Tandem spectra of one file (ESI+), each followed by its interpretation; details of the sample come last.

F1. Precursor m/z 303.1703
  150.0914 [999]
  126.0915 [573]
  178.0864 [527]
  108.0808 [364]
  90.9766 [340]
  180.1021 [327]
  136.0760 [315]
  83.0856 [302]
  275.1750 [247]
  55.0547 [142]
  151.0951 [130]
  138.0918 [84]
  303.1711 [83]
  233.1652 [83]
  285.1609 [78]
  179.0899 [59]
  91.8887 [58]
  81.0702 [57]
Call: The ion is C17H23N2O3+. Possibly formed in the source. Eluted at 199 s.
Assigned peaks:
- 55.0547: C4H7+
- 81.0702: C6H9+
- 83.0856: C6H11+
- 108.0808: C7H10N+
- 126.0915: C7H12NO+
- 136.0760: C8H10NO+
- 138.0918: C8H12NO+
- 150.0914: C9H12NO+
- 178.0864: C10H12NO2+
- 180.1021: C10H14NO2+
- 233.1652: C14H21N2O+ loss of C3H2O2
- 275.1750: C16H23N2O2+ loss of CO
- 285.1609: C17H21N2O2+ loss of H2O
- 303.1711: C17H23N2O3+ (precursor)

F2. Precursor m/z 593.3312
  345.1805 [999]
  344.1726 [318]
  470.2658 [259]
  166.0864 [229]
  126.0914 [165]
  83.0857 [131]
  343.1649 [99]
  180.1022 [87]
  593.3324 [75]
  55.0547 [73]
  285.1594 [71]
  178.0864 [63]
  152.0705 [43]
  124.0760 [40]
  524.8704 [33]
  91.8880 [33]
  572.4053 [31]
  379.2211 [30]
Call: Ion C33H45N4O6+, likely [M+H]+ of C33H44N4O6; structure open. Likely class: Tetrapyrroles and derivatives. Eluted at 201 s.
Ranked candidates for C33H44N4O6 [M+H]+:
- Urobilinogen, CCC1=C(C)C(Cc2[nH]c(Cc3[nH]c(CC4NC(=O)C(C)=C4CC)c(C)c3CCC(=O)O)c(CCC(=O)O)c2C)NC1=O 0.47
- something else 0.53
Assigned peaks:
- 55.0547: C4H7+
- 83.0857: C6H11+
- 124.0760: C7H10NO+
- 126.0914: C7H12NO+
- 152.0705: C8H10NO2+
- 166.0864: C9H12NO2+
- 178.0864: C10H12NO2+
- 180.1022: C10H14NO2+
- 285.1594: C17H21N2O2+
- 343.1649: C19H23N2O4+
- 344.1726: C19H24N2O4+•
- 345.1805: C19H25N2O4+
- 470.2658: C26H36N3O5+
- 593.3324: C33H45N4O6+ (precursor)

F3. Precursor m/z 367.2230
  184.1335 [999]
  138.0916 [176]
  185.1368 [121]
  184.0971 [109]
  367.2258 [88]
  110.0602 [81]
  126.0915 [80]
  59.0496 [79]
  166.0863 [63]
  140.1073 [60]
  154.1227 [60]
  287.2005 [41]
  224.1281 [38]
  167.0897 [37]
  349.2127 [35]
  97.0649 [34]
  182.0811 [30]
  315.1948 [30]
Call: Precursor ion composition C19H31N2O5+; no structure assigned. Eluted at 203 s.
Assigned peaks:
- 59.0496: C3H7O+
- 110.0602: C6H8NO+
- 126.0915: C7H12NO+
- 138.0916: C8H12NO+
- 140.1073: C8H14NO+
- 154.1227: C9H16NO+
- 166.0863: C9H12NO2+
- 184.0971: C9H14NO3+
- 184.1335: C10H18NO2+
- 367.2258: C19H31N2O5+ (precursor)

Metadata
Sample origin: Homo sapiens
MS platform: Q Exactive
Clinical group: schizophrenia
Method: positive mode, Q Exactive
Material: stool
Data set: Schizophrenia and aging study
